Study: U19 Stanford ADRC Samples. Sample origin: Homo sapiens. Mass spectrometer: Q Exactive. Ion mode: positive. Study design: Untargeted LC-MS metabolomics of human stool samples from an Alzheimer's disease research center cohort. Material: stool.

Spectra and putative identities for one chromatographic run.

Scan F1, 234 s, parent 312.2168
strong (>30%): 85.029 [C4H5O2+]
medium (5-30%): 60.081 [C3H10N+] 81.070 [C6H9+] 107.086 [C8H11+] 109.101 [C8H13+] 123.117 [C9H15+] 140.107 [C8H14NO+] 151.112 [C10H15O+] 169.122 [C10H17O2+] 185.115 253.144 [C14H21O4+ (loss of C3H9N)] 255.159 [C14H23O4+ (loss of C3H7N)] 312.217 [C17H30NO4+ (precursor)]
weak (<5%): 69.070 [C5H9+] 95.086 [C7H11+] 109.065 [C7H9O+] 123.080 [C8H11O+] 135.117 [C10H15+]
Annotation: Fragments are those of a acylcarnitine. Mass fits CAR 10:2, C17H29NO4, as [M+H]+. The chain is known only by its carbons and double bonds.

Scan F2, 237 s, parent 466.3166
strong (>30%): 76.040 [C2H6NO2+] 158.081 [C7H12NO3+ from *C(C)CCC(=O)NCC(=O)O] 209.133 [C16H17+] 319.242 [C24H31+] 337.253 [C24H33O+] 412.285 [C26H38NO3+ (loss of 3 H2O)]
medium (5-30%): 107.086 [C8H11+] 109.101 [C8H13+] 133.102 [C10H13+] 159.117 [C12H15+] 161.096 199.149 [C15H19+] 213.164 [C16H21+] 227.143 [C16H19O+] 227.180 [C17H23+] 338.256 413.289 430.295 [C26H40NO4+ (loss of 2 H2O)]
Annotation: glycocholic acid, C26H43NO6, [M+H]+, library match (level 2). SMILES CC(CCC(=O)NCC(=O)O)C1CCC2C3C(O)CC4CC(O)CCC4(C)C3CC(O)C12C. Belongs to Lipids and lipid-like molecules / Steroids and steroid derivatives.

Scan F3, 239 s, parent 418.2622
strong (>30%): 81.070 [C6H9+] 95.086 [C7H11+] 109.101 [C8H13+] 122.027 [C3H8NO2S+] 155.107 [C9H15O2+] 161.133 [C12H17+] 179.143 [C12H19O+]
medium (5-30%): 67.055 [C5H7+] 69.070 [C5H9+] 83.086 [C6H11+] 119.086 [C9H11+] 121.101 [C9H13+] 125.096 [C8H13O+] 133.101 [C10H13+] 149.060 [C9H9O2+] 173.117 [C9H17O3+] 227.128 [C12H19O4+] 279.232 [C18H31O2+]
Annotation: Ion C21H40NO5S+, likely [M+H]+ of C21H39NO5S; structure open. Estimated probability 0.94.

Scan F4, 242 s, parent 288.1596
strong (>30%): 203.071 [C12H11O3+ (loss of C5H11N)] 288.160 [C17H22NO3+ (precursor)]
medium (5-30%): 112.076 [C6H10NO+] 137.060 [C8H9O2+] 204.074
weak (<5%): 175.076 [C11H11O2+]
Annotation: The ion is C17H22NO3+. Likely class: Phenols. Estimated probability 1.00.

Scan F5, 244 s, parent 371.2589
strong (>30%): 90.977 105.070 [C8H9+] 119.086 [C9H11+] 353.248 [C24H33O2+ (loss of H2O)]
medium (5-30%): 81.070 [C6H9+] 93.070 [C7H9+] 95.086 [C7H11+] 107.086 [C8H11+] 109.065 [C7H9O+] 109.101 [C8H13+] 122.027 123.081 [C8H11O+] 132.094 [C10H12+•] 133.101 [C10H13+] 145.102 [C11H13+] 147.117 [C11H15+] 335.237 [C24H31O+ (loss of 2 H2O)] 371.258 [C24H35O3+ (precursor)]
Annotation: Best ion formula, uncertain: C24H35O3+. Estimated probability 0.83.

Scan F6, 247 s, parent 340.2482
strong (>30%): 85.029 [C4H5O2+] 340.248 [C19H34NO4+ (precursor)]
medium (5-30%): 60.081 [C3H10N+] 81.070 [C6H9+] 95.086 [C7H11+] 105.070 [C8H9+] 107.086 [C8H11+] 109.101 [C8H13+] 111.080 [C7H11O+] 119.086 [C9H11+] 121.101 [C9H13+] 123.081 [C8H11O+] 125.096 [C8H13O+] 133.101 [C10H13+] 135.117 [C10H15+] 159.117 [C12H15+] 161.133 [C12H17+] 167.107 [C10H15O2+]
Annotation: The ion is C19H34NO4+. Likely class: Fatty Acyls. Estimated probability 0.97.

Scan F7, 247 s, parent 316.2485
strong (>30%): 85.029 [C4H5O2+] 316.248 [C17H34NO4+ (precursor)]
medium (5-30%): 60.081 [C3H10N+] 86.032 257.175 [C14H25O4+ (loss of C3H9N)]
Annotation: [M+H]+ of CAR 10:0, C17H33NO4; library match, given at the level the spectrum supports. Branching and the place of the chain on the backbone are not determined. Compound class: acylcarnitine.

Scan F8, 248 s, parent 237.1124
strong (>30%): 59.050 [C3H7O+] 97.065 [C6H9O+] 105.034 [C7H5O+] 115.076 [C6H11O2+] 163.075 [C10H11O2+ (loss of C3H6O2)]
medium (5-30%): 57.034 [C3H5O+] 69.070 [C5H9+] 90.977 95.085 [C7H11+] 121.101 [C9H13+] 123.080 [C8H11O+] 135.044 [C8H7O2+] 137.097 [C9H13O+] 164.079 172.978 178.123 179.107 [C11H15O2+ (loss of C2H2O2)] 194.118
Annotation: Ion C13H17O4+, likely [M+H]+ of C13H16O4; structure open. Likely class: Benzene and substituted derivatives. Estimated probability 0.94.

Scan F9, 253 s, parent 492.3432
strong (>30%): 110.072 [C5H8N3+] 156.077 [C6H10N3O2+] 492.343 [C27H46N3O5+ (precursor)]
medium (5-30%): 81.070 [C6H9+] 85.029 [C4H5O2+] 89.060 90.977 95.060 [C5H7N2+] 107.086 [C8H11+] 109.101 [C8H13+] 112.087 [C5H10N3+] 125.096 [C8H13O+] 133.102 [C10H13+] 137.060 [C8H9O2+] 386.316 [C24H40N3O+] 387.320 432.322 [C25H42N3O3+ (loss of C2H4O2)] 446.338 [C26H44N3O3+ (loss of CH2O2)]
Annotation: The ion is C27H46N3O5+. Likely class: Carboxylic acids and derivatives. Estimated probability 0.99.

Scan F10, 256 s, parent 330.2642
strong (>30%): 85.029 [C4H5O2+] 330.264 [C18H36NO4+ (precursor)]
medium (5-30%): 60.081 [C3H10N+] 149.060 [C9H9O2+] 271.191 [C15H27O4+ (loss of C3H9N)]
weak (<5%): 71.086 [C5H11+]
Annotation: Lipid: CAR 11:0 (C18H35NO4, [M+H]+). The spectrum gives chain length, not branching or attachment site.

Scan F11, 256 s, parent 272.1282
strong (>30%): 135.044 [C8H7O2+] 195.138 201.055 [C12H9O3+ (loss of C4H9N)] 255.159 272.128 [C16H18NO3+ (precursor)]
medium (5-30%): 69.070 [C5H9+] 81.070 [C6H9+] 84.960 90.977 95.086 [C7H11+] 98.060 [C5H8NO+] 107.086 [C8H11+] 109.101 [C8H13+] 111.081 [C7H11O+] 121.102 [C9H13+] 139.076 [C8H11O2+] 196.142 248.901
Annotation: The ion is C16H18NO3+. Likely class: Benzodioxoles. Estimated probability 1.00.

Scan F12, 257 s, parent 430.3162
strong (>30%): 85.029 [C4H5O2+] 358.273 430.316 [C23H44NO6+ (precursor)]
medium (5-30%): 60.081 [C3H10N+] 81.070 [C6H9+] 95.086 [C7H11+] 107.086 [C8H11+] 109.101 [C8H13+] 121.102 [C9H13+] 125.096 [C8H13O+] 135.117 [C10H15+] 149.133 [C11H17+] 151.112 [C10H15O+] 287.221 [C16H31O4+] 356.267 359.276 376.283 395.280 [C23H39O5+ (loss of H2O + NH3)]
Annotation: [M+H]+ of CAR 16:1;O2, C23H43NO6 (rule-based lipid annotation). The places of the oxygens and of any double bond are not determined.

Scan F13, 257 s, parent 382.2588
strong (>30%): 60.081 [C3H10N+] 81.070 [C6H9+] 85.029 [C4H5O2+] 95.086 [C7H11+] 382.259 [C21H36NO5+ (precursor)]
medium (5-30%): 67.055 [C5H7+] 69.070 [C5H9+] 79.054 [C6H7+] 93.070 [C7H9+] 105.070 [C8H9+] 109.101 [C8H13+] 113.060 [C6H9O2+] 119.086 [C9H11+] 121.101 [C9H13+] 144.102 [C7H14NO2+] 149.060 [C9H9O2+] 179.143 [C12H19O+] 197.154 [C12H21O2+]
Annotation: Fragments are those of a acylcarnitine. Mass fits CAR 14:3;O, C21H35NO5, as [M+H]+. The places of the oxygens and of any double bond are not determined.

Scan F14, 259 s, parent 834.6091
strong (>30%): 355.263 [C24H35O2+] 373.274 [C24H37O3+]
medium (5-30%): 337.253 [C24H33O+] 356.267 374.277 426.322 [C24H44NO5+]
weak (<5%): 213.164 [C16H21+] 319.243 [C24H31+] 391.285 [C24H39O4+]
Annotation: The ion is C48H84NO10+. Estimated probability 0.95.

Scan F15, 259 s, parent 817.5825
strong (>30%): 355.263 [C24H35O2+] 373.274 [C24H37O3+]
medium (5-30%): 213.164 [C16H21+] 337.253 [C24H33O+] 356.267 374.277
weak (<5%): 245.154 [C16H21O2+]
Annotation: The ion is C48H81O10+. Likely class: Steroids and steroid derivatives. Estimated probability 1.00.
Candidates for C24H40O5 [2M+H]+, with the chance of each: cholic acid, CC(CCC(=O)O)C1CCC2C3C(O)CC4CC(O)CCC4(C)C3CC(O)C12C (0.30); other (0.70)

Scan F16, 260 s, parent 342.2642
strong (>30%): 85.029 [C4H5O2+] 342.264 [C19H36NO4+ (precursor)]
medium (5-30%): 60.081 [C3H10N+] 283.190 [C16H27O4+ (loss of C3H9N)]
weak (<5%): 86.032
Annotation: acylcarnitine; CAR 12:1; C19H35NO4; [M+H]+.

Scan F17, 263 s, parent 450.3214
strong (>30%): 76.040 [C2H6NO2+] 339.268 [C24H35O+] 414.300 [C26H40NO3+ (loss of 2 H2O)]
medium (5-30%): 90.977 107.086 [C8H11+] 109.101 [C8H13+] 125.096 135.117 [C10H15+] 147.117 [C11H15+] 149.133 [C11H17+] 158.081 [C7H12NO3+] 161.133 [C12H17+] 175.149 [C13H19+] 189.164 [C14H21+] 201.164 [C15H21+] 215.180 [C16H23+] 321.258 [C24H33+] 415.304
Annotation: Level 3: C26H43NO5 | [M+H]+ | Glycoursodeoxycholic acid or isomer | CC(CCC(=O)NCC(=O)O)C1CCC2C3C(O)CC4CC(O)CCC4(C)C3CCC12C The isomer glycodeoxycholic acid (CC(CCC(=O)NCC(=O)O)C1CCC2C3CCC4CC(O)CCC4(C)C3CC(O)C12C) fits about as well. (Lipids and lipid-like molecules / Steroids and steroid derivatives)

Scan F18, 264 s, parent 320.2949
strong (>30%): 320.295 [C21H38NO+ (precursor)]
medium (5-30%): 80.050 [C5H6N+]
weak (<5%): 55.055 [C4H7+] 69.070 [C5H9+] 81.053 83.086 [C6H11+] 199.170 257.267
Annotation: Ion C21H38NO+, likely [M]+ of C21H38NO; structure open. Likely class: Pyridines and derivatives. Estimated probability 0.84.
Candidates for C21H38NO [M]+, with the chance of each: 16-pyridin-1-ium-1-ylhexadecan-1-ol, OCCCCCCCCCCCCCCCC[n+]1ccccc1 (0.16); other (0.84)

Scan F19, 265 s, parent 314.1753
strong (>30%): 112.076 [C6H10NO+] 169.065 [C12H9O+] 229.086 [C14H13O3+ (loss of C5H11N)]
medium (5-30%): 67.055 [C5H7+] 69.070 [C5H9+] 84.081 [C5H10N+] 86.097 [C5H12N+] 95.086 [C7H11+] 131.049 [C9H7O+] 141.070 [C11H9+] 149.060 [C9H9O2+] 164.107 [C10H14NO+] 170.068 197.060 [C13H9O2+] 201.091 [C13H13O2+] 230.089 279.196 314.175 [C19H24NO3+ (precursor)]
Annotation: The ion is C19H24NO3+. Estimated probability 1.00.

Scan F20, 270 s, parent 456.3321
strong (>30%): 60.081 [C3H10N+] 85.029 [C4H5O2+] 163.076 [C10H11O2+] 456.332 [C25H46NO6+ (precursor)]
medium (5-30%): 69.070 [C5H9+] 81.070 [C6H9+] 89.060 93.070 [C7H9+] 95.086 [C7H11+] 105.034 [C7H5O+] 107.086 [C8H11+] 121.101 [C9H13+] 133.086 135.117 [C10H15+] 144.102 [C7H14NO2+] 149.060 [C9H9O2+] 277.216 [C18H29O2+] 379.248 [C22H35O5+ (loss of C3H11NO)]
Annotation: [M+H]+ of CAR 18:2;O2, C25H45NO6 (rule-based lipid annotation).

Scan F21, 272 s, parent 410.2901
strong (>30%): 85.029 [C4H5O2+] 109.101 [C8H13+] 410.290 [C23H40NO5+ (precursor)]
medium (5-30%): 60.081 [C3H10N+] 67.055 [C5H7+] 69.070 [C5H9+] 71.086 [C5H11+] 81.070 [C6H9+] 89.060 91.054 [C7H7+] 93.070 [C7H9+] 95.086 [C7H11+] 97.101 [C7H13+] 99.081 [C6H11O+] 119.086 [C9H11+] 133.101 [C10H13+] 189.164 [C14H21+] 195.123 [C8H19O5+]
Annotation: [M+H]+ of CAR 16:3;O, C23H39NO5 (rule-based lipid annotation).

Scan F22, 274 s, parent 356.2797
strong (>30%): 85.029 [C4H5O2+] 356.280 [C20H38NO4+ (precursor)]
medium (5-30%): 60.081 [C3H10N+] 88.022 90.977 177.164 [C13H21+] 195.175 [C13H23O+] 220.935 316.930
weak (<5%): 86.032 97.101 [C7H13+] 297.206 [C17H29O4+ (loss of C3H9N)]
Annotation: CAR 13:1, C20H37NO4, [M+H]+; acylcarnitine by its class-specific fragments.

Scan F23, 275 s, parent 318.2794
strong (>30%): 80.050 [C5H6N+] 318.279 [C21H36NO+ (precursor)]
medium (5-30%): 81.070 [C6H9+] 95.085 [C7H11+]
weak (<5%): 55.055 [C4H7+] 62.060 [C2H8NO+] 69.070 [C5H9+] 83.086 [C6H11+] 88.022 97.065 [C6H9O+] 97.101 [C7H13+] 107.086 [C8H11+] 109.065 [C7H9O+] 109.101 [C8H13+] 111.080 [C7H11O+] 121.101 [C9H13+] 123.081 [C8H11O+] 256.264
Annotation: The ion is C21H36NO+. Estimated probability 0.97.

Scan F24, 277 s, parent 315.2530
strong (>30%): 67.055 [C5H7+] 81.070 [C6H9+] 95.086 [C7H11+] 109.101 [C8H13+] 123.117 [C9H15+] 279.232 [C18H31O2+ (loss of 2 H2O)]
medium (5-30%): 69.070 [C5H9+] 83.086 [C6H11+] 93.070 [C7H9+] 97.101 [C7H13+] 107.086 [C8H11+] 121.101 [C9H13+] 133.101 [C10H13+] 135.117 [C10H15+] 137.133 [C10H17+] 147.117 [C11H15+] 161.133 [C12H17+] 261.221 [C18H29O+ (loss of 3 H2O)]
Annotation: Ion C18H35O4+, likely [M+H]+ of C18H34O4; structure open. Estimated probability 0.80.
Candidates for C18H34O4 [M+H]+, with the chance of each: 18-hydroxy-(9,10)-epoxy-octadecanoate, O=C(O)CCCCCCCC1OC1CCCCCCCCO (0.10); other (0.90)

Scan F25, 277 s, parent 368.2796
strong (>30%): 85.029 [C4H5O2+] 368.280 [C21H38NO4+ (precursor)]
medium (5-30%): 60.081 [C3H10N+] 177.055 [C10H9O3+]
weak (<5%): 81.070 [C6H9+] 86.032 95.086 [C7H11+] 144.102 [C7H14NO2+] 189.164 [C14H21+]
Annotation: [M+H]+ of CAR 14:2, C21H37NO4 (rule-based lipid annotation).

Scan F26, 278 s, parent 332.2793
strong (>30%): 67.055 [C5H7+] 81.070 [C6H9+] 83.086 [C6H11+] 95.086 [C7H11+] 97.101 [C7H13+] 109.101 [C8H13+] 121.101 [C9H13+] 123.117 [C9H15+] 125.096 [C8H13O+] 149.060 171.102 [C9H15O3+] 189.113 [C9H17O4+] 279.232 [C18H31O2+ (loss of 2 H2O + NH3)]
medium (5-30%): 69.070 [C5H9+] 93.070 [C7H9+] 98.984 135.117 [C10H15+] 261.221 [C18H29O+ (loss of H9NO3)]
Annotation: Ion C18H38NO4+, likely [M+NH4]+ of C18H34O4; structure open. Estimated probability 0.94.

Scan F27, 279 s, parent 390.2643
strong (>30%): 85.029 [C4H5O2+] 149.024 [C8H5O3+]
medium (5-30%): 57.070 [C4H9+] 60.081 [C3H10N+] 71.086 [C5H11+] 91.054 [C7H7+] 131.086 [C10H11+] 167.034 [C8H7O4+] 390.264 [C23H36NO4+ (precursor)]
weak (<5%): 67.055 [C5H7+] 81.070 [C6H9+] 86.032 93.070 [C7H9+] 95.086 [C7H11+] 331.191 [C20H27O4+ (loss of C3H9N)]
Annotation: The ion is C23H36NO4+. Likely class: Fatty Acyls. Estimated probability 0.99.

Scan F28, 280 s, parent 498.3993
strong (>30%): 89.060 [C4H9O2+] 133.086 [C6H13O3+] 283.176 [C12H27O7+]
medium (5-30%): 59.050 [C3H7O+] 69.070 [C5H9+] 71.086 [C5H11+] 83.086 [C6H11+] 90.977 91.892 97.101 [C7H13+] 111.117 [C8H15+] 125.133 [C9H17+] 134.089 142.939 177.112 [C8H17O4+] 247.994 284.179 463.984
Annotation: Ion C25H56NO8+, likely [M+NH4]+ of C25H52O8; structure open. Estimated probability 0.95.
Candidates for C25H52O8 [M+NH4]+, with the chance of each: CCCCCCCCCCCC(O)COCCOCCOCCOCCOCCOCCO (in silico) (0.08); CCCCCCCCCCC(O)CCOCCOCCOCCOCCOCCOCCO (in silico) (0.05); other (0.87)

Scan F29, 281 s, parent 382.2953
strong (>30%): 69.070 [C5H9+] 85.029 [C4H5O2+] 382.295 [C22H40NO4+ (precursor)]
medium (5-30%): 60.081 [C3H10N+] 81.070 [C6H9+] 83.086 [C6H11+] 90.977 95.086 [C7H11+] 109.101 [C8H13+] 123.117 [C9H15+] 139.112 144.102 [C7H14NO2+] 153.128 203.180 [C15H23+]
weak (<5%): 55.055 [C4H7+] 97.101 [C7H13+] 255.159
Annotation: Level 3: related to CAR 18:2, with -C3H6 (-42.0470 Da). Ion C22H40NO4+, neutral C22H39NO4. Most simply C3H6 fewer (shorter chain), position undetermined. Treat the relationship as a lead only.
